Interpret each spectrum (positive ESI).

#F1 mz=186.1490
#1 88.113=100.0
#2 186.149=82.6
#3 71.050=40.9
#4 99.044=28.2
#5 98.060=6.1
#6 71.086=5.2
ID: Composition C10H20NO2+; not identified further. tR 4.4 min.
Assigned peaks: 71.050 = C4H7O+ (C6H13NO lost); 71.086 = C5H11+ (C5H9NO2 lost); 88.113 = C5H14N+ (C5H6O2 lost); 98.060 = C5H8NO+ (C5H12O lost); 99.044 = C5H7O2+ (C5H13N lost); 186.149 = C10H20NO2+ precursor

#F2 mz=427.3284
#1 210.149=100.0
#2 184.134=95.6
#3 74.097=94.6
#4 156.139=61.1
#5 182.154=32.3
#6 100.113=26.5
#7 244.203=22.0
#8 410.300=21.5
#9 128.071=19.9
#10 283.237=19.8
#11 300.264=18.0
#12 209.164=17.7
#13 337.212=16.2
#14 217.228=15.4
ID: C22H43N4O4+; most likely C22H42N4O4 as [M+H]+. No structure assigned. tR 4.5 min.
Assigned peaks: 74.097 = C4H12N+; 100.113 = C6H14N+; 128.071 = C6H10NO2+; 156.139 = C9H18NO+; 182.154 = C11H20NO+; 184.134 = C10H18NO2+; 210.149 = C12H20NO2+; 217.228 = C12H29N2O+; 244.203 = C12H26N3O2+ (C10H17NO2 lost)

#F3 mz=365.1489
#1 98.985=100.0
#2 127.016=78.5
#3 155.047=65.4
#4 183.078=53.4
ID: Composition C12H31O8P2+; not identified further. Likely class: Organic phosphoric acids and derivatives. tR 4.5 min.
Assigned peaks: 98.985 = H4O4P+; 127.016 = C2H8O4P+; 155.047 = C4H12O4P+; 183.078 = C6H16O4P+ (C6H15O4P lost)

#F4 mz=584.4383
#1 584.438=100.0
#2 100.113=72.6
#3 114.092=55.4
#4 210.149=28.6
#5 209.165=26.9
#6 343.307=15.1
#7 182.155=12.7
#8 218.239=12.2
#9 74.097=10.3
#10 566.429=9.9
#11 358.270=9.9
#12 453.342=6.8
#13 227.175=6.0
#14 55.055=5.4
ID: C30H58N5O6+; most likely C30H57N5O6 as [M+H]+. No structure assigned. Likely class: Fatty Acyls. tR 3.4 min.
Assigned peaks: 55.055 = C4H7+; 74.097 = C4H12N+; 100.113 = C6H14N+; 114.092 = C6H12NO+; 182.155 = C11H20NO+; 210.149 = C12H20NO2+; 343.307 = C18H39N4O2+; 566.429 = C30H56N5O5+ (H2O lost); 584.438 = C30H58N5O6+ precursor

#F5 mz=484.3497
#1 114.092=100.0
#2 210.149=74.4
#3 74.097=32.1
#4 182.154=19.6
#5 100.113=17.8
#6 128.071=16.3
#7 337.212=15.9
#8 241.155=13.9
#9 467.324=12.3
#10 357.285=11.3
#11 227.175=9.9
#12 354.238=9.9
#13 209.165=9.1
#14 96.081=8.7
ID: C24H46N5O5+; most likely C24H45N5O5 as [M+H]+. No structure assigned. tR 3.4 min.
Assigned peaks: 74.097 = C4H12N+; 96.081 = C6H10N+; 100.113 = C6H14N+; 114.092 = C6H12NO+; 128.071 = C6H10NO2+; 182.154 = C11H20NO+; 209.165 = C12H21N2O+; 210.149 = C12H20NO2+; 241.155 = C12H21N2O3+; 337.212 = C16H27N5O3+•; 467.324 = C24H43N4O5+ (NH3 lost)

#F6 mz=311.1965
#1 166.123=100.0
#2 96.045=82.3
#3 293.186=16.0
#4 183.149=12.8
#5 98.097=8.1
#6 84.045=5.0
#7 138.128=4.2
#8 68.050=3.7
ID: Composition C16H27N2O4+; not identified further. tR 4.2 min.
Assigned peaks: 84.045 = C4H6NO+; 96.045 = C5H6NO+; 98.097 = C6H12N+; 138.128 = C9H16N+ (C7H11NO4 lost); 166.123 = C10H16NO+ (C6H11NO3 lost); 183.149 = C10H19N2O+ (C6H8O3 lost)

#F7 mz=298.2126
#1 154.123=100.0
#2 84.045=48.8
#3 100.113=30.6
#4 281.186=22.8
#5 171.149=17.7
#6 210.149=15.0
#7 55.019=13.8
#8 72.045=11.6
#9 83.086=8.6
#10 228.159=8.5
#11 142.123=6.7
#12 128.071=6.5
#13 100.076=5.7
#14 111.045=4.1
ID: C15H28N3O3+; most likely C15H27N3O3 as [M+H]+. No structure assigned. tR 3.1 min.
Assigned peaks: 55.019 = C3H3O+; 72.045 = C3H6NO+; 83.086 = C6H11+; 84.045 = C4H6NO+; 100.076 = C5H10NO+ (C10H18N2O2 lost); 100.113 = C6H14N+ (C9H14N2O3 lost); 111.045 = C6H7O2+ (C9H21N3O lost); 128.071 = C6H10NO2+ (C9H18N2O lost); 142.123 = C8H16NO+ (C7H12N2O2 lost); 154.123 = C9H16NO+ (C6H12N2O2 lost); 171.149 = C9H19N2O+ (C6H9NO2 lost); 210.149 = C12H20NO2+ (C3H8N2O lost); 228.159 = C12H22NO3+ (C3H6N2 lost); 281.186 = C15H25N2O3+ (NH3 lost)

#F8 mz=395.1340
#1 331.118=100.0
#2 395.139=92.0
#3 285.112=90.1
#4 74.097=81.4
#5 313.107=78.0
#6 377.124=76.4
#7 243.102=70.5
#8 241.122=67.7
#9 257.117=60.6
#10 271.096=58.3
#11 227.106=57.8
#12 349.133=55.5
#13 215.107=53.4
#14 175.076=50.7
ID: C19H23O9+; most likely C19H22O9 as [M+H]+. No structure assigned. tR 3.2 min.
Assigned peaks: 175.076 = C11H11O2+; 215.107 = C14H15O2+ (C5H8O7 lost); 241.122 = C16H17O2+ (C3H6O7 lost); 243.102 = C15H15O3+ (C4H8O6 lost); 257.117 = C16H17O3+ (C3H6O6 lost); 285.112 = C17H17O4+ (C2H6O5 lost); 313.107 = C18H17O5+ (CH6O4 lost); 331.118 = C18H19O6+ (CH2O2 + H2O lost); 377.124 = C19H21O8+ (H2O lost); 395.139 = C19H23O9+ precursor

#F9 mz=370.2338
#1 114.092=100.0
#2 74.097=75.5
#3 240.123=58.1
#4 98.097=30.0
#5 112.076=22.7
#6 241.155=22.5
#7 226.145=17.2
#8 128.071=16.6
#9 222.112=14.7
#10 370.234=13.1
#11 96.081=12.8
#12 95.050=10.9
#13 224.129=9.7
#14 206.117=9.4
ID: Best ion formula, uncertain: C18H32N3O5+. tR 2.7 min.
Assigned peaks: 74.097 = C4H12N+; 95.050 = C6H7O+; 96.081 = C6H10N+; 98.097 = C6H12N+; 112.076 = C6H10NO+; 114.092 = C6H12NO+; 128.071 = C6H10NO2+; 206.117 = C12H16NO2+ (C6H16N2O3 lost); 222.112 = C12H16NO3+ (C6H16N2O2 lost); 224.129 = C12H18NO3+ (C6H14N2O2 lost); 226.145 = C12H20NO3+ (C6H12N2O2 lost); 240.123 = C12H18NO4+ (C6H14N2O lost); 241.155 = C12H21N2O3+ (C6H11NO2 lost); 370.234 = C18H32N3O5+ precursor

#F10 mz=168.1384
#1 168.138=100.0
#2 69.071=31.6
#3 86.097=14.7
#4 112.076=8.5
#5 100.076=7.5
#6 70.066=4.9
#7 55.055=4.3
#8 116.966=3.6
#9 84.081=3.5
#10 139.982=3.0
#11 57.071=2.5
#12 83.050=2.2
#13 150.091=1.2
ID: Composition C10H18NO+; not identified further. tR 3.2 min.
Assigned peaks: 55.055 = C4H7+ (C6H11NO lost); 57.071 = C4H9+ (C6H9NO lost); 69.071 = C5H9+ (C5H9NO lost); 70.066 = C4H8N+ (C6H10O lost); 83.050 = C5H7O+ (C5H11N lost); 84.081 = C5H10N+ (C5H8O lost); 86.097 = C5H12N+ (C5H6O lost); 100.076 = C5H10NO+ (C5H8 lost); 112.076 = C6H10NO+ (C4H8 lost); 168.138 = C10H18NO+ precursor

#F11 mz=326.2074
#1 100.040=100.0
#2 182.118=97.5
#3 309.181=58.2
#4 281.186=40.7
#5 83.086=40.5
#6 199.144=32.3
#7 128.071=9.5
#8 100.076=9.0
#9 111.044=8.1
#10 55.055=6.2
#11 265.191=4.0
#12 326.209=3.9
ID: Composition C16H28N3O4+; not identified further. Likely class: Carboxylic acids and derivatives. tR 3.3 min.
Assigned peaks: 55.055 = C4H7+; 83.086 = C6H11+; 100.040 = C4H6NO2+; 100.076 = C5H10NO+; 111.044 = C6H7O2+; 128.071 = C6H10NO2+ (C10H18N2O2 lost); 182.118 = C10H16NO2+ (C6H12N2O2 lost); 199.144 = C10H19N2O2+ (C6H9NO2 lost); 265.191 = C15H25N2O2+ (CH3NO2 lost); 326.209 = C16H28N3O4+ precursor

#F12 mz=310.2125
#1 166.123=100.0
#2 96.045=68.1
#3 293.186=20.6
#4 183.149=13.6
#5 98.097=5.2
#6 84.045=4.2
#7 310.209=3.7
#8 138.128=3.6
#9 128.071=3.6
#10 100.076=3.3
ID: Composition C16H28N3O3+; not identified further. tR 3.6 min.
Assigned peaks: 84.045 = C4H6NO+; 96.045 = C5H6NO+; 98.097 = C6H12N+; 166.123 = C10H16NO+ (C6H12N2O2 lost); 183.149 = C10H19N2O+ (C6H9NO2 lost)

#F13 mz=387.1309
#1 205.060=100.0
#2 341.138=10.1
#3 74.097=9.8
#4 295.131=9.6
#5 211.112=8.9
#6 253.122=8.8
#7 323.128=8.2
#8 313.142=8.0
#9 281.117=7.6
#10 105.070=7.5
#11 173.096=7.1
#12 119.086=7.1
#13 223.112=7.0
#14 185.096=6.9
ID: Composition C12H30NaO8P2+; not identified further. Another ion of the same compound would help confirm this. tR 4.5 min.
Assigned peaks: 105.070 = C8H9+; 119.086 = C9H11+; 173.096 = C12H13O+; 205.060 = C6H15NaO4P+ (C6H15O4P lost)

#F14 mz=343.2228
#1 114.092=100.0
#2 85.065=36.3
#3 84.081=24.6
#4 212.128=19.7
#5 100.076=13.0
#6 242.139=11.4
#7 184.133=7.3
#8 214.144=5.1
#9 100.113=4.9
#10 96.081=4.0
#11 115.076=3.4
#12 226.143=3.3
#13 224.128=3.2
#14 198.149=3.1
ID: C17H31N2O5+; most likely C17H30N2O5 as [M+H]+. No structure assigned. tR 3.4 min.
Assigned peaks: 84.081 = C5H10N+; 85.065 = C5H9O+; 100.076 = C5H10NO+; 100.113 = C6H14N+; 114.092 = C6H12NO+; 184.133 = C10H18NO2+ (C7H13NO3 lost); 212.128 = C11H18NO3+ (C6H13NO2 lost); 214.144 = C11H20NO3+ (C6H11NO2 lost); 242.139 = C12H20NO4+ (C5H11NO lost)

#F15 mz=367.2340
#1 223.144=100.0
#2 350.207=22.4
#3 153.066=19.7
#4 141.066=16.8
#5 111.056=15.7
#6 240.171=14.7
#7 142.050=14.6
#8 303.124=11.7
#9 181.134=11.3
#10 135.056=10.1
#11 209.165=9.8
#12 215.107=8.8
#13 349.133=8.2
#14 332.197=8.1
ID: Composition C18H31N4O4+; not identified further. tR 3.4 min.
Assigned peaks: 111.056 = C5H7N2O+; 135.056 = C7H7N2O+; 141.066 = C6H9N2O2+; 142.050 = C6H8NO3+; 153.066 = C7H9N2O2+; 181.134 = C10H17N2O+ (C8H14N2O3 lost); 209.165 = C12H21N2O+ (C6H10N2O3 lost); 223.144 = C12H19N2O2+ (C6H12N2O2 lost); 240.171 = C12H22N3O2+ (C6H9NO2 lost); 332.197 = C18H26N3O3+ (H2O + NH3 lost)

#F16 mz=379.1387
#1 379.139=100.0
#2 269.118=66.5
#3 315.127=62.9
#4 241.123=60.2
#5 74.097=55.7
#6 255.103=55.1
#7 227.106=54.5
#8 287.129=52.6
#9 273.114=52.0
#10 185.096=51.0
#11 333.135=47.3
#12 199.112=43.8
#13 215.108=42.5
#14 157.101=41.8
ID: C19H23O8+; most likely C19H22O8 as [M+H]+. No structure assigned. tR 3.9 min.
Assigned peaks: 157.101 = C12H13+; 185.096 = C13H13O+ (C6H10O7 lost); 199.112 = C14H15O+ (C5H8O7 lost); 215.108 = C14H15O2+ (C5H8O6 lost); 241.123 = C16H17O2+ (C3H6O6 lost); 255.103 = C16H15O3+ (C3H8O5 lost); 269.118 = C17H17O3+ (C2H6O5 lost); 273.114 = C16H17O4+ (C3H6O4 lost); 287.129 = C17H19O4+ (C2H4O4 lost); 333.135 = C18H21O6+ (CH2O2 lost); 379.139 = C19H23O8+ precursor

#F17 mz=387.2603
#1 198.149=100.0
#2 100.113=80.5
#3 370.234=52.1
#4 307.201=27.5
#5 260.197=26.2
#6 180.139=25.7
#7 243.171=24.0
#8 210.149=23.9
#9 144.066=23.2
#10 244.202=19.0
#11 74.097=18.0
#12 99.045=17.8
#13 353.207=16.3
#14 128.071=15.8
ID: C18H35N4O5+; most likely C18H34N4O5 as [M+H]+. No structure assigned. tR 2.5 min.
Assigned peaks: 74.097 = C4H12N+; 99.045 = C5H7O2+; 100.113 = C6H14N+; 128.071 = C6H10NO2+; 144.066 = C6H10NO3+; 180.139 = C11H18NO+; 198.149 = C11H20NO2+ (C7H15N3O3 lost); 210.149 = C12H20NO2+ (C6H15N3O3 lost); 243.171 = C12H23N2O3+ (C6H12N2O2 lost); 244.202 = C12H26N3O2+ (C6H9NO3 lost); 260.197 = C12H26N3O3+ (C6H9NO2 lost); 370.234 = C18H32N3O5+ (NH3 lost)

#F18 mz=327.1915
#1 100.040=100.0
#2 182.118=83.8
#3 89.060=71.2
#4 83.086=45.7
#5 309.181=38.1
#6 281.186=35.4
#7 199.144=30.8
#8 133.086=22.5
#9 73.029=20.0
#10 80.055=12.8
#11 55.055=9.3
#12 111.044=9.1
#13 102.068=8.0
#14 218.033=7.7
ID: Composition C16H27N2O5+; not identified further. tR 4.0 min.
Assigned peaks: 55.055 = C4H7+; 73.029 = C3H5O2+; 83.086 = C6H11+; 89.060 = C4H9O2+; 100.040 = C4H6NO2+; 111.044 = C6H7O2+; 133.086 = C6H13O3+ (C10H14N2O2 lost); 182.118 = C10H16NO2+ (C6H11NO3 lost); 199.144 = C10H19N2O2+ (C6H8O3 lost); 281.186 = C15H25N2O3+ (CH2O2 lost)

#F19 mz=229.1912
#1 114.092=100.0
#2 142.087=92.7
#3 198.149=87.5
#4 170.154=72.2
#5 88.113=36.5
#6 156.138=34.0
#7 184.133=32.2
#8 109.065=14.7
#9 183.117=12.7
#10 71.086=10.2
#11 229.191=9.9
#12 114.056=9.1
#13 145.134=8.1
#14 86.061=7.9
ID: C12H25N2O2+; most likely C12H24N2O2 as [M+H]+. No structure assigned. tR 4.4 min.
Assigned peaks: 71.086 = C5H11+ (C7H14N2O2 lost); 86.061 = C4H8NO+ (C8H17NO lost); 88.113 = C5H14N+ (C7H11NO2 lost); 109.065 = C7H9O+ (C5H16N2O lost); 114.056 = C5H8NO2+ (C7H17N lost); 114.092 = C6H12NO+ (C6H13NO lost); 142.087 = C7H12NO2+ (C5H13N lost); 145.134 = C7H17N2O+ (C5H8O lost); 156.138 = C9H18NO+ (C3H7NO lost); 170.154 = C10H20NO+ (C2H5NO lost); 184.133 = C10H18NO2+ (C2H7N lost); 198.149 = C11H20NO2+ (CH5N lost); 229.191 = C12H25N2O2+ precursor

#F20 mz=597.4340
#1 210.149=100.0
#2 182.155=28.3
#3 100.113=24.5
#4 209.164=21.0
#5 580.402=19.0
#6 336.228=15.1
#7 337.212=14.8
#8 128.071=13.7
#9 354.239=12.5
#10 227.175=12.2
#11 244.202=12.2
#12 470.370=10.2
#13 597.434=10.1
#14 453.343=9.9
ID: C30H57N6O6+; most likely C30H56N6O6 as [M+H]+. No structure assigned. Likely class: Fatty Acyls. tR 3.9 min.
Chance of each structure for C30H56N6O6 [M+H]+: NC(=O)CCCCC(=O)NCCCCCCNC(=O)CCCCC(=O)NCCCCCCNC(=O)CCCCC(N)=O (in silico), p=0.14; other, p=0.86
Assigned peaks: 100.113 = C6H14N+; 128.071 = C6H10NO2+; 182.155 = C11H20NO+; 209.164 = C10H19N5+•; 210.149 = C12H20NO2+; 336.228 = C16H28N6O2+•; 337.212 = C16H27N5O3+•; 354.239 = C18H32N3O4+; 597.434 = C30H57N6O6+ precursor

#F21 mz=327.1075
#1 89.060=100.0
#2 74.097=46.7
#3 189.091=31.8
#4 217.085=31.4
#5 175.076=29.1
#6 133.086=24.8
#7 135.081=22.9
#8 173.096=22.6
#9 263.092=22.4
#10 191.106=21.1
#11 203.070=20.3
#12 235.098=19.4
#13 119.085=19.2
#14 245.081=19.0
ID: C15H19O8+; most likely C15H18O8 as [M+H]+. No structure assigned. tR 2.8 min.
Assigned peaks: 89.060 = C4H9O2+; 119.085 = C9H11+; 133.086 = C6H13O3+ (C9H6O5 lost); 135.081 = C9H11O+ (C6H8O7 lost); 173.096 = C12H13O+ (C3H6O7 lost); 175.076 = C11H11O2+ (C4H8O6 lost); 189.091 = C12H13O2+ (C3H6O6 lost); 191.106 = C12H15O2+ (C3H4O6 lost); 203.070 = C12H11O3+ (C3H8O5 lost); 235.098 = C13H15O4+ (C2H4O4 lost); 245.081 = C14H13O4+ (CH6O4 lost); 263.092 = C14H15O5+ (CH2O2 + H2O lost)

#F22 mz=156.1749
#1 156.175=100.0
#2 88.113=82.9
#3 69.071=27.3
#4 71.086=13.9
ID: Composition C10H22N+; not identified further. Likely class: Organonitrogen compounds. tR 2.7 min.
Assigned peaks: 69.071 = C5H9+ (C5H13N lost); 71.086 = C5H11+ (C5H11N lost); 88.113 = C5H14N+ (C5H8 lost); 156.175 = C10H22N+ precursor

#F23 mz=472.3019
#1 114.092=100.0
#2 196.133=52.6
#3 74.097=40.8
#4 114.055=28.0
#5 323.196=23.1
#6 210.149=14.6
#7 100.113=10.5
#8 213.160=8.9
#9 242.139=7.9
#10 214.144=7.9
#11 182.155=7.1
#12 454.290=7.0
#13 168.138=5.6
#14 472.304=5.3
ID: C23H42N3O7+; most likely C23H41N3O7 as [M+H]+. No structure assigned. tR 4.1 min.
Assigned peaks: 74.097 = C4H12N+; 100.113 = C6H14N+; 114.055 = C5H8NO2+; 114.092 = C6H12NO+; 168.138 = C10H18NO+; 182.155 = C11H20NO+; 196.133 = C11H18NO2+; 210.149 = C12H20NO2+; 213.160 = C11H21N2O2+; 214.144 = C11H20NO3+; 242.139 = C12H20NO4+; 472.304 = C23H42N3O7+ precursor

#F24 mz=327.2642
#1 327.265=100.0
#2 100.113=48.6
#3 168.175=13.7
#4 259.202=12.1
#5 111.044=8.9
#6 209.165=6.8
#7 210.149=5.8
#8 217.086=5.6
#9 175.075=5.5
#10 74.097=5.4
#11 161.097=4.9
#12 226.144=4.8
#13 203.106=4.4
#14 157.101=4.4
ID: C18H35N2O3+; most likely C18H34N2O3 as [M+H]+. No structure assigned. tR 3.4 min.
Assigned peaks: 74.097 = C4H12N+; 100.113 = C6H14N+; 111.044 = C6H7O2+; 157.101 = C12H13+ (C6H22N2O3 lost); 161.097 = C11H13O+ (C7H22N2O2 lost); 168.175 = C11H22N+ (C7H13NO3 lost); 175.075 = C11H11O2+ (C7H24N2O lost); 209.165 = C12H21N2O+ (C6H14O2 lost); 210.149 = C12H20NO2+ (C6H15NO lost); 226.144 = C12H20NO3+ (C6H15N lost); 259.202 = C13H27N2O3+ (C5H8 lost); 327.265 = C18H35N2O3+ precursor

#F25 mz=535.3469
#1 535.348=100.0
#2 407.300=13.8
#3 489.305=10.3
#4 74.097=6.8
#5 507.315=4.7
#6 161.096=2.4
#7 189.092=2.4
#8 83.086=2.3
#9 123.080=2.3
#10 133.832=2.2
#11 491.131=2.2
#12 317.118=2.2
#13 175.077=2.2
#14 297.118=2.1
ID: C26H48N4NaO6+; most likely C26H48N4O6 as [M+Na]+. No structure assigned. Another ion of the same compound would help confirm this. tR 4.4 min.
Assigned peaks: 74.097 = C4H12N+; 83.086 = C6H11+; 123.080 = C8H11O+; 161.096 = C9H11N3+•; 189.092 = C12H13O2+; 297.118 = C10H18N4NaO5+; 407.300 = C20H40N4NaO3+ (C6H8O3 lost); 489.305 = C24H42N4NaO5+ (C2H6O lost); 535.348 = C26H48N4NaO6+ precursor

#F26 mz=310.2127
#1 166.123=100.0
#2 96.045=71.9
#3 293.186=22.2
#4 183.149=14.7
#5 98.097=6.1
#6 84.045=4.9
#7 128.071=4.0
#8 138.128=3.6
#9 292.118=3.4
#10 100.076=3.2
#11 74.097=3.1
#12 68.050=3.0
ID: Composition C16H28N3O3+; not identified further. tR 2.6 min.
Assigned peaks: 84.045 = C4H6NO+; 96.045 = C5H6NO+; 98.097 = C6H12N+; 166.123 = C10H16NO+ (C6H12N2O2 lost); 183.149 = C10H19N2O+ (C6H9NO2 lost); 293.186 = C16H25N2O3+ (NH3 lost)

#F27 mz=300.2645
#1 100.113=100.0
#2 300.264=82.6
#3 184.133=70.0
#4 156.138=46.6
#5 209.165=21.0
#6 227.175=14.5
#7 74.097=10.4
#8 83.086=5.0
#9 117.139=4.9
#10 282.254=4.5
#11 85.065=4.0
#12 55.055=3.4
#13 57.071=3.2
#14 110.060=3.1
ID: C16H34N3O2+; most likely C16H33N3O2 as [M+H]+. No structure assigned. tR 2.6 min.
Chance of each structure for C16H33N3O2 [M+H]+: CCCCNC(=O)CCCCC(=O)NCCCCCCN (in silico), p=0.17; other, p=0.83
Assigned peaks: 74.097 = C4H12N+; 83.086 = C6H11+; 85.065 = C5H9O+; 100.113 = C6H14N+; 117.139 = C6H17N2+ (C10H17NO2 lost); 156.138 = C9H18NO+ (C7H16N2O lost); 184.133 = C10H18NO2+ (C6H16N2 lost); 227.175 = C12H23N2O2+ (C4H11N lost); 300.264 = C16H34N3O2+ precursor

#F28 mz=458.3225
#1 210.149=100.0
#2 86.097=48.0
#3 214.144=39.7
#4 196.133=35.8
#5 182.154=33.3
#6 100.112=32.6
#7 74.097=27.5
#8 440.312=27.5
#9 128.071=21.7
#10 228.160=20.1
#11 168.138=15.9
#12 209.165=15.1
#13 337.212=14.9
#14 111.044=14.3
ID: C23H44N3O6+; most likely C23H43N3O6 as [M+H]+. No structure assigned. tR 4.0 min.
Assigned peaks: 74.097 = C4H12N+; 86.097 = C5H12N+; 100.112 = C6H14N+; 111.044 = C6H7O2+; 128.071 = C6H10NO2+; 168.138 = C10H18NO+; 182.154 = C11H20NO+; 196.133 = C11H18NO2+; 209.165 = C12H21N2O+; 210.149 = C12H20NO2+; 214.144 = C11H20NO3+; 228.160 = C12H22NO3+

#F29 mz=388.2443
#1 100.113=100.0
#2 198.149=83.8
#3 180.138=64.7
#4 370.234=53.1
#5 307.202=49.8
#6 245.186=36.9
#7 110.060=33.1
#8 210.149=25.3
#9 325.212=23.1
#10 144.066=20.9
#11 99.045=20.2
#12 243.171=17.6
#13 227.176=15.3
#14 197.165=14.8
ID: Composition C18H34N3O6+; not identified further. tR 3.0 min.
Assigned peaks: 99.045 = C5H7O2+; 100.113 = C6H14N+; 110.060 = C6H8NO+; 144.066 = C6H10NO3+; 180.138 = C11H18NO+; 197.165 = C11H21N2O+ (C7H13NO5 lost); 198.149 = C11H20NO2+ (C7H14N2O4 lost); 210.149 = C12H20NO2+ (C6H14N2O4 lost); 227.176 = C12H23N2O2+ (C6H11NO4 lost); 243.171 = C12H23N2O3+ (C6H11NO3 lost); 245.186 = C12H25N2O3+ (C6H9NO3 lost)

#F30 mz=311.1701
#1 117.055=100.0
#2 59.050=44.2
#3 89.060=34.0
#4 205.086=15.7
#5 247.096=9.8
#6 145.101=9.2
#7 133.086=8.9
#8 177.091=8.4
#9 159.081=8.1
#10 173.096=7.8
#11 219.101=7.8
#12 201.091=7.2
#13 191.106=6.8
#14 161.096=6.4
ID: C13H27O8+; most likely C13H26O8 as [M+H]+. No structure assigned. tR 3.0 min.
Chance of each structure for C13H26O8 [M+H]+: COC(=O)COCCOCCOCCOCCOCCO, p=0.15; other, p=0.85
Assigned peaks: 59.050 = C3H7O+; 89.060 = C4H9O2+; 117.055 = C5H9O3+ (C8H18O5 lost); 133.086 = C6H13O3+ (C7H14O5 lost); 145.101 = C11H13+ (C2H14O8 lost); 159.081 = C11H11O+ (C2H16O7 lost); 161.096 = C11H13O+ (C2H14O7 lost); 177.091 = C11H13O2+ (C2H14O6 lost); 191.106 = C12H15O2+ (CH12O6 lost)

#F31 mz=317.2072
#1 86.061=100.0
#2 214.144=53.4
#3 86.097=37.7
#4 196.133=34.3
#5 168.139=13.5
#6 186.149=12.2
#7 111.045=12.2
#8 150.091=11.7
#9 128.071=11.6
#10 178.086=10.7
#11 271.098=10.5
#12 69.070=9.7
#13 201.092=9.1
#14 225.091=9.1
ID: C15H29N2O5+; most likely C15H28N2O5 as [M+H]+. No structure assigned. tR 2.5 min.
Assigned peaks: 69.070 = C5H9+; 86.061 = C4H8NO+; 86.097 = C5H12N+; 111.045 = C6H7O2+; 128.071 = C6H10NO2+ (C9H19NO3 lost); 150.091 = C9H12NO+ (C6H17NO4 lost); 168.139 = C10H18NO+ (C5H11NO4 lost); 186.149 = C10H20NO2+ (C5H9NO3 lost); 196.133 = C11H18NO2+ (C4H11NO3 lost); 214.144 = C11H20NO3+ (C4H9NO2 lost)

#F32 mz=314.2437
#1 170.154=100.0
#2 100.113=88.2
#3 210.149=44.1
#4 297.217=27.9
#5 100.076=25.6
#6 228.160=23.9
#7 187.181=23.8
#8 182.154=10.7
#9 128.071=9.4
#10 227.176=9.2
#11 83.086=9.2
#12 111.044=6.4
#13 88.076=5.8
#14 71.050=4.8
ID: C16H32N3O3+; most likely C16H31N3O3 as [M+H]+. No structure assigned. Likely class: Fatty Acyls. tR 3.6 min.
Assigned peaks: 71.050 = C4H7O+; 83.086 = C6H11+; 88.076 = C4H10NO+; 100.076 = C5H10NO+; 100.113 = C6H14N+; 111.044 = C6H7O2+; 128.071 = C6H10NO2+ (C10H22N2O lost); 170.154 = C10H20NO+ (C6H12N2O2 lost); 182.154 = C11H20NO+ (C5H12N2O2 lost); 187.181 = C10H23N2O+ (C6H9NO2 lost); 210.149 = C12H20NO2+ (C4H12N2O lost); 227.176 = C12H23N2O2+ (C4H9NO lost); 228.160 = C12H22NO3+ (C4H10N2 lost); 297.217 = C16H29N2O3+ (NH3 lost)

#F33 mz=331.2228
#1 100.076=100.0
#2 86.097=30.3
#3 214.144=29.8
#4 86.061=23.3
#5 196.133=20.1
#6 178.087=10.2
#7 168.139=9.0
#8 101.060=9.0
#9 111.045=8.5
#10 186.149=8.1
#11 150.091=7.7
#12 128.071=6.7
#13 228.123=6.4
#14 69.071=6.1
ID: C16H31N2O5+; most likely C16H30N2O5 as [M+H]+. No structure assigned. tR 2.9 min.
Assigned peaks: 69.071 = C5H9+; 86.061 = C4H8NO+; 86.097 = C5H12N+; 100.076 = C5H10NO+; 101.060 = C5H9O2+; 111.045 = C6H7O2+; 128.071 = C6H10NO2+; 150.091 = C9H12NO+ (C7H19NO4 lost); 168.139 = C10H18NO+ (C6H13NO4 lost); 178.087 = C10H12NO2+ (C6H19NO3 lost); 186.149 = C10H20NO2+ (C6H11NO3 lost); 196.133 = C11H18NO2+ (C5H13NO3 lost); 214.144 = C11H20NO3+ (C5H11NO2 lost); 228.123 = C11H18NO4+ (C5H13NO lost)

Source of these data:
Source given for the study: environmental samples
MS platform: Q Exactive HF
Study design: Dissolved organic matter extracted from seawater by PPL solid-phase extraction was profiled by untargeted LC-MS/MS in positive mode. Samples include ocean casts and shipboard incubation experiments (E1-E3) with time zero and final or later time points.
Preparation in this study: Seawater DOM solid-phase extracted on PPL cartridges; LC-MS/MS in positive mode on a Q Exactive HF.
Run details: method: LC-MS/MS positive mode, Q Exactive HF; extract: PPL solid-phase extraction; material: seawater dissolved organic matter; setting: incubation experiment E1
Title: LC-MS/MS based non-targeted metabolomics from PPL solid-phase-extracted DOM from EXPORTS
Tags: DOM, LC-MS/MS
MassIVE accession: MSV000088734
